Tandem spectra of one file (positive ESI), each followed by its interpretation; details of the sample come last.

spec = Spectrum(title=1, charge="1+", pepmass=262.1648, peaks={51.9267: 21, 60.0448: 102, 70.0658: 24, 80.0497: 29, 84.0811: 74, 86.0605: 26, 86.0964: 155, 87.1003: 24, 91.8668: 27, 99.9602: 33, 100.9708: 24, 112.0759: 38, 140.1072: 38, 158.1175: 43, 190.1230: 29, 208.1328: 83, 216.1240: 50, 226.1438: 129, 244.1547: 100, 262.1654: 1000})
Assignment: Ion C12H24NO5+, likely [M+H]+ of C12H23NO5; structure open. Estimated probability 0.93. Elutes at 29 s.
Peaks:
  60.0448 C2H6NO+
  70.0658 C4H8N+
  80.0497 C5H6N+
  84.0811 C5H10N+
  86.0605 C4H8NO+
  86.0964 C5H12N+
  112.0759 C6H10NO+
  140.1072 C8H14NO+
  158.1175 C8H16NO2+
  190.1230 C12H16NO+ (H8O4 lost)
  208.1328 C12H18NO2+ (3 H2O lost)
  216.1240 C10H18NO4+ (C2H6O lost)
  226.1438 C12H20NO3+ (2 H2O lost)
  244.1547 C12H22NO4+ (H2O lost)
  262.1654 C12H24NO5+ precursor

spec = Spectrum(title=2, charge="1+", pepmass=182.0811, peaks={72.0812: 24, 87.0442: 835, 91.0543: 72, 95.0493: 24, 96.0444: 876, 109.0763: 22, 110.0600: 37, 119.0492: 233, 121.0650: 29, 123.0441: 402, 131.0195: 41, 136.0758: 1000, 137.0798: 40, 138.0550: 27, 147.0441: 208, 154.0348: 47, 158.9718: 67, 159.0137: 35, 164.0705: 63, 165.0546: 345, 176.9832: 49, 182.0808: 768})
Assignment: The ion is C9H12NO3+. Likely class: Carboxylic acids and derivatives. Estimated probability 1.00. Elutes at 22 s.
Peaks:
  87.0442 C4H7O2+ (C5H5NO lost)
  91.0543 C7H7+ (C2H5NO3 lost)
  96.0444 C5H6NO+ (C4H6O2 lost)
  119.0492 C8H7O+ (CH5NO2 lost)
  123.0441 C7H7O2+ (C2H5NO lost)
  136.0758 C8H10NO+ (CH2O2 lost)
  147.0441 C9H7O2+ (H2O + NH3 lost)
  164.0705 C9H10NO2+ (H2O lost)
  165.0546 C9H9O3+ (NH3 lost)
  182.0808 C9H12NO3+ precursor

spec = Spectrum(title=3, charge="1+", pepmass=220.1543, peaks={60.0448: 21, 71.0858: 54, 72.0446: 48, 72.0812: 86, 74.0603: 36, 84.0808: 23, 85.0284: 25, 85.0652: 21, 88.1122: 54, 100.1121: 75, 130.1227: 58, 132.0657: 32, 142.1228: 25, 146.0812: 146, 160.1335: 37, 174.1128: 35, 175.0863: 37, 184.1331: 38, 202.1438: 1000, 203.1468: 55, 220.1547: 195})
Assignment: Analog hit: a known compound | CCCC(C)NC(C=O)C(O)C(O)C(O)CO | [M+H]+ | delta -30.0106 | -CH2O. Ion C10H22NO4+, neutral C10H21NO4. Treat the relationship as a lead only. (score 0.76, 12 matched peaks). Elutes at 27 s.
Peaks:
  60.0448 C2H6NO+
  71.0858 C5H11+
  72.0446 C3H6NO+
  85.0284 C4H5O2+
  100.1121 C6H14N+
  130.1227 C7H16NO+ (C3H6O3 lost)
  132.0657 C5H10NO3+ (C5H12O lost)
  142.1228 C8H16NO+ (C2H6O3 lost)
  184.1331 C10H18NO2+ (2 H2O lost)
  202.1438 C10H20NO3+ (H2O lost)
  220.1547 C10H22NO4+ precursor

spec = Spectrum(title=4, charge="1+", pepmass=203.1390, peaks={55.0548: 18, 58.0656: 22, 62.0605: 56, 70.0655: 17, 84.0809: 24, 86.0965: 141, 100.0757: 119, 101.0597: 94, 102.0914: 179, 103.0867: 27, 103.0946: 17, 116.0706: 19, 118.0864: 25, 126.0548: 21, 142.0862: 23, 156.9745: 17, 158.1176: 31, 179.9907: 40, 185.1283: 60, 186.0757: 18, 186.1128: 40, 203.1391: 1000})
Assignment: The ion is C9H19N2O3+. Estimated probability 0.99. Elutes at 23 s.
Peaks:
  55.0548 C4H7+
  58.0656 C3H8N+
  62.0605 C2H8NO+
  70.0655 C4H8N+
  84.0809 C5H10N+
  86.0965 C5H12N+
  100.0757 C5H10NO+
  101.0597 C5H9O2+
  102.0914 C5H12NO+
  103.0867 C4H11N2O+
  116.0706 C5H10NO2+ (C4H9NO lost)
  118.0864 C5H12NO2+ (C4H7NO lost)
  126.0548 C6H8NO2+ (C3H11NO lost)
  142.0862 C7H12NO2+ (C2H7NO lost)
  158.1176 C8H16NO2+ (CH3NO lost)
  185.1283 C9H17N2O2+ (H2O lost)
  186.1128 C9H16NO3+ (NH3 lost)
  203.1391 C9H19N2O3+ precursor

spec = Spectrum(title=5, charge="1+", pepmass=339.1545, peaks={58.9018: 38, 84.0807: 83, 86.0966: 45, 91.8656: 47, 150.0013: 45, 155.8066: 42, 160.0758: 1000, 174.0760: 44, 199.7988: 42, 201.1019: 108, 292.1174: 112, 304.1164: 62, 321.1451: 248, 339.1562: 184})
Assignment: Ion C16H23N2O6+, likely [M+H]+ of C16H22N2O6; structure open. Estimated probability 0.97. Elutes at 27 s.
Peaks:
  84.0807 C5H10N+
  86.0966 C5H12N+
  160.0758 C10H10NO+
  174.0760 C7H12NO4+
  201.1019 C12H13N2O+
  292.1174 C15H18NO5+ (CH5NO lost)
  321.1451 C16H21N2O5+ (H2O lost)
  339.1562 C16H23N2O6+ precursor
Candidates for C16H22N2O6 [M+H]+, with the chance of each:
  Oc1ccc2[nH]cc(CCNCC3(O)OCC(O)C(O)C3O)c2c1: 11%
  OCC1OC(O)C(NCCc2c[nH]c3ccc(O)cc23)C(O)C1O (in silico): 4%
  OCC1OC(NCCc2c[nH]c3ccc(O)cc23)C(O)C(O)C1O (in silico): 4%
  none of these: 81%

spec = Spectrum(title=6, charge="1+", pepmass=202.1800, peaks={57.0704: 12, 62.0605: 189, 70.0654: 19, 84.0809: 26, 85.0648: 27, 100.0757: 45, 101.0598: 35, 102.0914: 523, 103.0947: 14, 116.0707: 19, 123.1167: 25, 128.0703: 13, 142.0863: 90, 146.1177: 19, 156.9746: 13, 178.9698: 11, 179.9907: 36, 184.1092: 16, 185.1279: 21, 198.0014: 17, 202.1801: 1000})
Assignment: Formula C11H23NO2, ion [M+H]+. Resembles 4-Hydroxy-1-(2-hydroxyethyl)-2,2,6,6-tetramethylpiperidine (CC1(C)CC(O)CC(C)(C)N1CCO) but not peak for peak; possibly an isomer. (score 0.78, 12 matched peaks). Elutes at 21 s.
Peaks:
  57.0704 C4H9+
  62.0605 C2H8NO+
  84.0809 C5H10N+
  85.0648 C5H9O+
  102.0914 C5H12NO+
  123.1167 C9H15+ (C2H9NO2 lost)
  146.1177 C7H16NO2+ (C4H8 lost)
  202.1801 C11H24NO2+ precursor

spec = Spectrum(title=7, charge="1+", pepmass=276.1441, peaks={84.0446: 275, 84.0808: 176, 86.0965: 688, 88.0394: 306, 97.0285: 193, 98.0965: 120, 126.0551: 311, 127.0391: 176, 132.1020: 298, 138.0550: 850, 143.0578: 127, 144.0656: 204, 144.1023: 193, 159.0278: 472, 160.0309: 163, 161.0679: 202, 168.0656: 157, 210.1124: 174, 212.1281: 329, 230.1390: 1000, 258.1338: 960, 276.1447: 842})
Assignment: The ion is C12H22NO6+. Likely class: Carboxylic acids and derivatives. Estimated probability 1.00. Elutes at 24 s.
Peaks:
  84.0446 C4H6NO+
  84.0808 C5H10N+
  86.0965 C5H12N+
  88.0394 C3H6NO2+
  97.0285 C5H5O2+
  98.0965 C6H12N+
  126.0551 C6H8NO2+
  127.0391 C6H7O3+
  132.1020 C6H14NO2+
  138.0550 C7H8NO2+
  144.0656 C6H10NO3+
  144.1023 C7H14NO2+
  159.0278 C6H7O5+
  210.1124 C11H16NO3+ (CH6O3 lost)
  212.1281 C11H18NO3+ (CH2O2 + H2O lost)
  230.1390 C11H20NO4+ (CH2O2 lost)
  258.1338 C12H20NO5+ (H2O lost)
  276.1447 C12H22NO6+ precursor
Candidates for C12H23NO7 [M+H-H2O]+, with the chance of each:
  CC(C)CC(NC(C=O)C(O)C(O)C(O)CO)C(=O)O: 25%
  CC(C)CC(NCC(=O)C(O)C(O)C(O)CO)C(=O)O: 6%
  none of these: 69%

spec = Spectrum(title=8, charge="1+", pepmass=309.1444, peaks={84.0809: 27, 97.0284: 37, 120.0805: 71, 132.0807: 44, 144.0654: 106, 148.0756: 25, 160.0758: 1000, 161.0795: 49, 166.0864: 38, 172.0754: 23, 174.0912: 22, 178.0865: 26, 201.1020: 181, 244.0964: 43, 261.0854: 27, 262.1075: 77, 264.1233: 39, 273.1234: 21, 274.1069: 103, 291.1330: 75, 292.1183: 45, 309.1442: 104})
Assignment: Ion C15H21N2O5+, likely [M+H]+ of C15H20N2O5; structure open. Likely class: Indoles and derivatives. Estimated probability 0.97. Elutes at 28 s.
Peaks:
  120.0805 C8H10N+
  132.0807 C9H10N+
  144.0654 C6H10NO3+
  160.0758 C10H10NO+
  201.1020 C12H13N2O+
  244.0964 C14H14NO3+ (CH7NO2 lost)
  262.1075 C14H16NO4+ (CH5NO lost)
  274.1069 C15H16NO4+ (H2O + NH3 lost)
  291.1330 C15H19N2O4+ (H2O lost)
  292.1183 C15H18NO5+ (NH3 lost)
  309.1442 C15H21N2O5+ precursor

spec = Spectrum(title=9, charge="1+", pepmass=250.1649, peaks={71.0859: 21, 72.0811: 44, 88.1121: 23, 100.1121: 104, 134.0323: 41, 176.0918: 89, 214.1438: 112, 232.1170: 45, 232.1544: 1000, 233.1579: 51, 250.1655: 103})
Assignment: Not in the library, but it fragments like *NC(C=O)C(O)C(O)C(O)CO with * = one 10:1 alkyl chain offset by -68.0626 = -C5H8. So [M+H]+ of C11H23NO5. The link is tentative. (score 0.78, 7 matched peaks). Elutes at 26 s.
Peaks:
  88.1121 C5H14N+
  100.1121 C6H14N+
  176.0918 C7H14NO4+ (C4H10O lost)
  214.1438 C11H20NO3+ (2 H2O lost)
  232.1544 C11H22NO4+ (H2O lost)
  250.1655 C11H24NO5+ precursor

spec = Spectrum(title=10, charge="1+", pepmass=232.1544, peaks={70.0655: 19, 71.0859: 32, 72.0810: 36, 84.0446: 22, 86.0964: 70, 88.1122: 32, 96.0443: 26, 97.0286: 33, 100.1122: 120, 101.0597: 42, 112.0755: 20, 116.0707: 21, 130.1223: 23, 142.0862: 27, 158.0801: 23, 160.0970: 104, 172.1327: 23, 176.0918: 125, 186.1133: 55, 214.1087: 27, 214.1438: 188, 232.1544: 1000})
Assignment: The ion is C11H22NO4+. Estimated probability 0.92. Elutes at 26 s.
Peaks:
  70.0655 C4H8N+
  71.0859 C5H11+
  72.0810 C4H10N+
  84.0446 C4H6NO+
  86.0964 C5H12N+
  88.1122 C5H14N+
  96.0443 C5H6NO+
  97.0286 C5H5O2+
  100.1122 C6H14N+
  101.0597 C5H9O2+
  112.0755 C6H10NO+
  116.0707 C5H10NO2+
  130.1223 C7H16NO+
  142.0862 C7H12NO2+ (C4H10O2 lost)
  160.0970 C7H14NO3+ (C4H8O lost)
  172.1327 C9H18NO2+ (C2H4O2 lost)
  176.0918 C7H14NO4+ (C4H8 lost)
  186.1133 C9H16NO3+ (C2H6O lost)
  214.1438 C11H20NO3+ (H2O lost)
  232.1544 C11H22NO4+ precursor

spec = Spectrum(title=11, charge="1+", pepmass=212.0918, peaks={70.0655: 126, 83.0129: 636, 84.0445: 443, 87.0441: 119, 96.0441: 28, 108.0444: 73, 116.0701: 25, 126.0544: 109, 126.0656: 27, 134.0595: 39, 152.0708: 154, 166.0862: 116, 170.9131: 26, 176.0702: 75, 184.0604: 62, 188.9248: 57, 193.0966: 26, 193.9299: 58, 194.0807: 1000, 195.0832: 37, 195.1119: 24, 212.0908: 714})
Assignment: Ion C10H14NO4+, likely [M+H]+ of C10H13NO4; structure open. Estimated probability 0.85. Elutes at 23 s.
Peaks:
  70.0655 C4H8N+
  83.0129 C4H3O2+
  84.0445 C4H6NO+
  87.0441 C4H7O2+
  108.0444 C6H6NO+
  126.0544 C6H8NO2+ (C4H6O2 lost)
  152.0708 C8H10NO2+ (C2H4O2 lost)
  166.0862 C9H12NO2+ (CH2O2 lost)
  176.0702 C10H10NO2+ (2 H2O lost)
  184.0604 C8H10NO4+ (C2H4 lost)
  194.0807 C10H12NO3+ (H2O lost)
  212.0908 C10H14NO4+ precursor
Candidates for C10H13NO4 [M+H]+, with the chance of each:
  4-[2-formyl-5-(hydroxymethyl)pyrrol-1-yl]butanoic acid, O=Cc1ccc(CO)n1CCCC(=O)O: 30%
  none of these: 70%

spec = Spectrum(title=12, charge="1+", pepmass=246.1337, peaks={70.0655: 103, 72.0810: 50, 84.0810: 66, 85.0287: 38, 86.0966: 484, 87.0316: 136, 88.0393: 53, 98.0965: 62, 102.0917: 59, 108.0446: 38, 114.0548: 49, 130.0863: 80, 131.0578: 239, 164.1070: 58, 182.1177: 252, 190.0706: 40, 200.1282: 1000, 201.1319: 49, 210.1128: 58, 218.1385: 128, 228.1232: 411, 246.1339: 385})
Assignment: The ion is C11H20NO5+. Likely class: Carboxylic acids and derivatives. Estimated probability 1.00. Elutes at 24 s.
Peaks:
  70.0655 C4H8N+
  72.0810 C4H10N+
  84.0810 C5H10N+
  86.0966 C5H12N+
  88.0393 C3H6NO2+
  98.0965 C6H12N+
  102.0917 C5H12NO+
  114.0548 C5H8NO2+
  130.0863 C6H12NO2+
  164.1070 C10H14NO+ (CH6O4 lost)
  182.1177 C10H16NO2+ (CH2O2 + H2O lost)
  190.0706 C7H12NO5+ (C4H8 lost)
  200.1282 C10H18NO3+ (CH2O2 lost)
  210.1128 C11H16NO3+ (2 H2O lost)
  218.1385 C10H20NO4+ (CO lost)
  228.1232 C11H18NO4+ (H2O lost)
  246.1339 C11H20NO5+ precursor

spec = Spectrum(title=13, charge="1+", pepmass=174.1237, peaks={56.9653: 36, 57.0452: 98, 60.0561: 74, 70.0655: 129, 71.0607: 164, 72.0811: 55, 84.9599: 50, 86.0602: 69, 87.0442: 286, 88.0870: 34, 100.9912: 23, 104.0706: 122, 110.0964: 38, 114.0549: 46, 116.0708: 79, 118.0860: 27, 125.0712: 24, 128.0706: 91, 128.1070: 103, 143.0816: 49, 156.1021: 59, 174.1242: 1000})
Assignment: Ion C7H16N3O2+, likely [M+H]+ of C7H15N3O2; structure open. Likely class: Carboxylic acids and derivatives. Estimated probability 0.92. Elutes at 22 s.
Peaks:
  57.0452 C2H5N2+
  70.0655 C4H8N+
  71.0607 C3H7N2+
  72.0811 C4H10N+
  86.0602 C4H8NO+ (C3H8N2O lost)
  87.0442 C4H7O2+ (C3H9N3 lost)
  88.0870 C3H10N3+ (C4H6O2 lost)
  104.0706 C4H10NO2+ (C3H6N2 lost)
  114.0549 C5H8NO2+ (C2H8N2 lost)
  116.0708 C5H10NO2+ (C2H6N2 lost)
  118.0860 C5H12NO2+ (C2H4N2 lost)
  125.0712 C6H9N2O+ (CH7NO lost)
  128.0706 C6H10NO2+ (CH6N2 lost)
  143.0816 C6H11N2O2+ (CH5N lost)
  174.1242 C7H16N3O2+ precursor
Candidates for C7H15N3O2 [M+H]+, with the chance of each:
  CN=C(NC)NCCCC(=O)O (in silico): 21%
  none of these: 79%

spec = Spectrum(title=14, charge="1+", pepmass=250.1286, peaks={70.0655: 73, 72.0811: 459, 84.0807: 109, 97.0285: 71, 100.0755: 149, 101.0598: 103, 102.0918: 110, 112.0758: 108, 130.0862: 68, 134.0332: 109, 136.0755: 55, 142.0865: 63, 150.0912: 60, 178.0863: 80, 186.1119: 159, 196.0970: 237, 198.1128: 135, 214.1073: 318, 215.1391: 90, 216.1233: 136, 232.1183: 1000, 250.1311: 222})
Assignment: Ion C10H20NO6+, likely [M+H]+ of C10H19NO6; structure open. Estimated probability 0.91. Elutes at 21 s.
Peaks:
  70.0655 C4H8N+
  72.0811 C4H10N+
  84.0807 C5H10N+
  97.0285 C5H5O2+
  100.0755 C5H10NO+
  101.0598 C5H9O2+
  102.0918 C5H12NO+
  112.0758 C6H10NO+
  130.0862 C6H12NO2+
  136.0755 C8H10NO+
  142.0865 C7H12NO2+
  150.0912 C9H12NO+
  178.0863 C10H12NO2+ (H8O4 lost)
  186.1119 C9H16NO3+ (CH2O2 + H2O lost)
  196.0970 C10H14NO3+ (3 H2O lost)
  214.1073 C10H16NO4+ (2 H2O lost)
  232.1183 C10H18NO5+ (H2O lost)
  250.1311 C10H20NO6+ precursor
Candidates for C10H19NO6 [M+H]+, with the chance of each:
  CC(C)C(NCC1(O)OCC(O)C1O)C(=O)O (in silico): 12%
  CC(C)C(NCC(=O)C(O)C(O)CO)C(=O)O: 8%
  none of these: 80%

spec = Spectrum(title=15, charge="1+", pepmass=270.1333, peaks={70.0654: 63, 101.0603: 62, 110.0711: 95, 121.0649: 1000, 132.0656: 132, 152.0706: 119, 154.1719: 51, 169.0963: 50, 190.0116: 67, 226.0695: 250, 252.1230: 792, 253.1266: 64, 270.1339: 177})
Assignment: Ion C13H20NO5+, likely [M+H]+ of C13H19NO5; structure open. Estimated probability 0.95. Elutes at 28 s.
Peaks:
  70.0654 C4H8N+
  101.0603 C5H9O2+
  121.0649 C8H9O+
  132.0656 C5H10NO3+
  152.0706 C8H10NO2+
  252.1230 C13H18NO4+ (H2O lost)
  270.1339 C13H20NO5+ precursor

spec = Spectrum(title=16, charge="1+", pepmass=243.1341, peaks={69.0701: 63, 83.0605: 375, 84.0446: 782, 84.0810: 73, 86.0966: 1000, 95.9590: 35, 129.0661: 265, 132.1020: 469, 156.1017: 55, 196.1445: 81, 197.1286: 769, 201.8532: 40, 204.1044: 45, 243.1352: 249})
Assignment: Ion C11H19N2O4+, likely [M+H]+ of C11H18N2O4; structure open. Likely class: Carboxylic acids and derivatives. Estimated probability 0.81. Elutes at 34 s.
Peaks:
  69.0701 C5H9+
  83.0605 C4H7N2+
  84.0446 C4H6NO+
  84.0810 C5H10N+
  86.0966 C5H12N+
  129.0661 C5H9N2O2+
  132.1020 C6H14NO2+
  156.1017 C8H14NO2+ (C3H5NO2 lost)
  197.1286 C10H17N2O2+ (CH2O2 lost)
  243.1352 C11H19N2O4+ precursor
Candidates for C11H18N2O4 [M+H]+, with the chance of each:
  3-(5-butan-2-yl-3,6-dioxopiperazin-2-yl)propanoic acid, CCC(C)C1NC(=O)C(CCC(=O)O)NC1=O: 7%
  PyroglutamylIsoleucine, CCC(C)C(NC(=O)C1CCC(=O)N1)C(=O)O: 6%
  Pyroglutamylleucine, CC(C)CC(NC(=O)C1CCC(=O)N1)C(=O)O: 5%
  none of these: 82%

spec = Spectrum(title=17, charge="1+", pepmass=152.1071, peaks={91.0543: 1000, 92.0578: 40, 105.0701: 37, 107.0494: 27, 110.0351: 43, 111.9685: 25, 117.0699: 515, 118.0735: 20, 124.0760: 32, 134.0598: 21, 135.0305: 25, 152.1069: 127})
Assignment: The ion is C9H14NO+. Likely class: Benzene and substituted derivatives. Estimated probability 1.00. Elutes at 36 s.
Peaks:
  91.0543 C7H7+ (C2H7NO lost)
  117.0699 C9H9+ (H2O + NH3 lost)
  152.1069 C9H14NO+ precursor

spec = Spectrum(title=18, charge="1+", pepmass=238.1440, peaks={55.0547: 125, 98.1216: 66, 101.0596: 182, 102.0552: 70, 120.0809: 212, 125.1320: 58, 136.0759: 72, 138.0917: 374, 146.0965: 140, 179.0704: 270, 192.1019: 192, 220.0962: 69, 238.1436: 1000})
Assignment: The ion is C13H20NO3+. Estimated probability 0.99. Elutes at 31 s.
Peaks:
  55.0547 C4H7+
  101.0596 C5H9O2+
  102.0552 C4H8NO2+
  120.0809 C8H10N+
  125.1320 C9H17+
  136.0759 C8H10NO+
  138.0917 C8H12NO+
  146.0965 C10H12N+ (C3H8O3 lost)
  179.0704 C10H11O3+ (C3H9N lost)
  192.1019 C11H14NO2+ (C2H6O lost)
  238.1436 C13H20NO3+ precursor
Candidates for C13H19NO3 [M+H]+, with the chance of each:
  7-Angelylretronecine, CC=C(C)C(=O)OC1CCN2CC=C(CO)C12: 38%
  CC=C(C)C(=O)OCC1=CCN2CCC(O)C12: 7%
  CC=C(C)C(=O)OCC1=CCN2CC(O)CC12: 6%
  CC=C(C)C(=O)OC1CC2C(CO)=CCN2C1: 5%
  none of these: 44%

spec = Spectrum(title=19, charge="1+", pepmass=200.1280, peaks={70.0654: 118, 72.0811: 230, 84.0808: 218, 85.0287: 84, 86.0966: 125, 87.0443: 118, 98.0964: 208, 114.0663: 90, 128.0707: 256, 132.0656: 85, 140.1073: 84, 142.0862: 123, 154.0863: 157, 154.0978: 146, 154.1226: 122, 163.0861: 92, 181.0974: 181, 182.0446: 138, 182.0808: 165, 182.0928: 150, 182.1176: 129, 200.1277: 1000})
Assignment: The ion is C10H18NO3+. Estimated probability 0.99. Elutes at 25 s.
Peaks:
  70.0654 C4H8N+
  72.0811 C4H10N+
  84.0808 C5H10N+
  85.0287 C4H5O2+
  86.0966 C5H12N+
  87.0443 C4H7O2+
  98.0964 C6H12N+
  128.0707 C6H10NO2+ (C4H8O lost)
  132.0656 C5H10NO3+ (C5H8 lost)
  140.1073 C8H14NO+ (C2H4O2 lost)
  142.0862 C7H12NO2+ (C3H6O lost)
  154.0863 C8H12NO2+ (C2H6O lost)
  154.1226 C9H16NO+ (CH2O2 lost)
  182.0928 C10H14O3+•
  182.1176 C10H16NO2+ (H2O lost)
  200.1277 C10H18NO3+ precursor

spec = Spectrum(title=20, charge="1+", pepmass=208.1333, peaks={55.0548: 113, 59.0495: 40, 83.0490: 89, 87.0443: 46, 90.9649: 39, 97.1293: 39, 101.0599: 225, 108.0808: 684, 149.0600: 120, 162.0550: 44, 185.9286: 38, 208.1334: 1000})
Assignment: The ion is C12H18NO2+. Estimated probability 1.00. Elutes at 35 s.
Peaks:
  55.0548 C4H7+
  59.0495 C3H7O+
  83.0490 C5H7O+
  87.0443 C4H7O2+
  101.0599 C5H9O2+
  108.0808 C7H10N+
  149.0600 C9H9O2+ (C3H9N lost)
  208.1334 C12H18NO2+ precursor

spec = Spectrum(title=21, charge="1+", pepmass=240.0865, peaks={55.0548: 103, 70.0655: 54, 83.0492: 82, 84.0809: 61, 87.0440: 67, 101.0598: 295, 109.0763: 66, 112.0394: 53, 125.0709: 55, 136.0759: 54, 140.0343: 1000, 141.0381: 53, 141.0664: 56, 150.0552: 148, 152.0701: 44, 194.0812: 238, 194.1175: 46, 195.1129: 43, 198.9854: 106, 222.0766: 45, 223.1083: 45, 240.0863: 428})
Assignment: Ion C11H14NO5+, likely [M+H]+ of C11H13NO5; structure open. Likely class: Pyridines and derivatives. Estimated probability 0.93. Elutes at 22 s.
Peaks:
  55.0548 C4H7+
  70.0655 C4H8N+
  83.0492 C5H7O+
  84.0809 C5H10N+
  87.0440 C4H7O2+
  101.0598 C5H9O2+
  112.0394 C5H6NO2+
  136.0759 C8H10NO+
  140.0343 C6H6NO3+
  150.0552 C8H8NO2+ (C3H6O3 lost)
  152.0701 C8H10NO2+ (C3H4O3 lost)
  194.0812 C10H12NO3+ (CH2O2 lost)
  222.0766 C11H12NO4+ (H2O lost)
  240.0863 C11H14NO5+ precursor

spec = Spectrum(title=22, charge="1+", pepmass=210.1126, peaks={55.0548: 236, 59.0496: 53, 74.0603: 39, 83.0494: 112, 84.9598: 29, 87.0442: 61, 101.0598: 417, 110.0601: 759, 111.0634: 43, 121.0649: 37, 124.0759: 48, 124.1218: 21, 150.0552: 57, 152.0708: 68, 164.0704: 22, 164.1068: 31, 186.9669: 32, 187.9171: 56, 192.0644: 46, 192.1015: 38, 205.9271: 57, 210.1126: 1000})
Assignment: The ion is C11H16NO3+. Estimated probability 0.99. Elutes at 29 s.
Peaks:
  55.0548 C4H7+
  59.0496 C3H7O+
  74.0603 C3H8NO+
  83.0494 C5H7O+
  87.0442 C4H7O2+
  101.0598 C5H9O2+
  110.0601 C6H8NO+
  121.0649 C8H9O+ (C3H7NO2 lost)
  124.0759 C7H10NO+ (C4H6O2 lost)
  150.0552 C8H8NO2+ (C3H8O lost)
  152.0708 C8H10NO2+ (C3H6O lost)
  164.1068 C10H14NO+ (CH2O2 lost)
  192.1015 C11H14NO2+ (H2O lost)
  210.1126 C11H16NO3+ precursor
Candidates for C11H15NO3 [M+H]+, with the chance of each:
  5-(4-methyl-2-oxo-1-pyridinyl)pentanoic acid, Cc1ccn(CCCCC(=O)O)c(=O)c1: 6%
  5-(3-methyl-2-oxo-1-pyridinyl)pentanoic acid, Cc1cccn(CCCCC(=O)O)c1=O: 4%
  none of these: 90%

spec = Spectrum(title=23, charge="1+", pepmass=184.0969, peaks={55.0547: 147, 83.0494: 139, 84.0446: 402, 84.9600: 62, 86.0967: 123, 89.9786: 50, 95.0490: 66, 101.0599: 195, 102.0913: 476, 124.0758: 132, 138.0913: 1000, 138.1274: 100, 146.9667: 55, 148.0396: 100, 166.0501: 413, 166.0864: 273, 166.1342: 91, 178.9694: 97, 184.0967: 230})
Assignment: The ion is C9H14NO3+. Estimated probability 1.00. Elutes at 34 s.
Peaks:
  55.0547 C4H7+
  83.0494 C5H7O+
  84.0446 C4H6NO+
  86.0967 C5H12N+ (C4H2O3 lost)
  95.0490 C6H7O+ (C3H7NO2 lost)
  101.0599 C5H9O2+ (C4H5NO lost)
  102.0913 C5H12NO+ (C4H2O2 lost)
  124.0758 C7H10NO+ (C2H4O2 lost)
  138.0913 C8H12NO+ (CH2O2 lost)
  166.0864 C9H12NO2+ (H2O lost)
  184.0967 C9H14NO3+ precursor

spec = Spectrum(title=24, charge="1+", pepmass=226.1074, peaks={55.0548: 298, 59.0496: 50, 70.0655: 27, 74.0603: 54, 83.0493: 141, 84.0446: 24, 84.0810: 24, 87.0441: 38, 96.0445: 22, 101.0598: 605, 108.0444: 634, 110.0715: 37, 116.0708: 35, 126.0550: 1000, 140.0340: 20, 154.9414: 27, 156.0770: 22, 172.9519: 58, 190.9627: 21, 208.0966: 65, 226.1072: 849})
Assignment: Ion C11H16NO4+, likely [M+H]+ of C11H15NO4; structure open. Estimated probability 0.77. Elutes at 23 s.
Peaks:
  55.0548 C4H7+
  59.0496 C3H7O+
  74.0603 C3H8NO+
  83.0493 C5H7O+
  101.0598 C5H9O2+
  108.0444 C6H6NO+
  126.0550 C6H8NO2+
  208.0966 C11H14NO3+ (H2O lost)
  226.1072 C11H16NO4+ precursor
Candidates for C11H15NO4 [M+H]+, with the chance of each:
  5-(3-hydroxy-2-methyl-4-oxo-1-pyridinyl)pentanoic acid, Cc1c(O)c(=O)ccn1CCCCC(=O)O: 24%
  none of these: 76%

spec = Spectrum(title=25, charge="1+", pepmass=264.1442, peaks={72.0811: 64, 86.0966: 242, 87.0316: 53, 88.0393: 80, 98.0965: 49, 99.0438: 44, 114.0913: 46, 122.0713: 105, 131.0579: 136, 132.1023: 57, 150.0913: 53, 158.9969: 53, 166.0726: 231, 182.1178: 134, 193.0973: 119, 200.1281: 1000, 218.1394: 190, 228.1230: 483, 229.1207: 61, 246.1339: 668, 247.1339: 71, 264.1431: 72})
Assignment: Ion C11H22NO6+, likely [M+H]+ of C11H21NO6; structure open. Likely class: Carboxylic acids and derivatives. Estimated probability 0.96. Elutes at 24 s.
Peaks:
  72.0811 C4H10N+
  86.0966 C5H12N+
  88.0393 C3H6NO2+
  98.0965 C6H12N+
  99.0438 C5H7O2+
  114.0913 C6H12NO+
  132.1023 C6H14NO2+
  150.0913 C9H12NO+
  182.1178 C10H16NO2+ (CH6O4 lost)
  200.1281 C10H18NO3+ (CH2O2 + H2O lost)
  218.1394 C10H20NO4+ (CH2O2 lost)
  228.1230 C11H18NO4+ (2 H2O lost)
  246.1339 C11H20NO5+ (H2O lost)
  264.1431 C11H22NO6+ precursor
Candidates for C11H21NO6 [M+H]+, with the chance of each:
  CC(C)CC(NCC(=O)C(O)C(O)CO)C(=O)O: 19%
  CC(C)CC(NCC1(O)OCC(O)C1O)C(=O)O (in silico): 6%
  none of these: 75%

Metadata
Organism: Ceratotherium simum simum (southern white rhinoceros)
Instrument: Q Exactive
Method: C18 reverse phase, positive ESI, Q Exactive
Extract: methanol-water (1:1)
Setting: zoo
Material: feces
Sex: female
Health: healthy
Latitude and longitude as deposited: 32.88 N, 117.23 W
Dataset: SD Zoo - Rhino fecal samples 2019
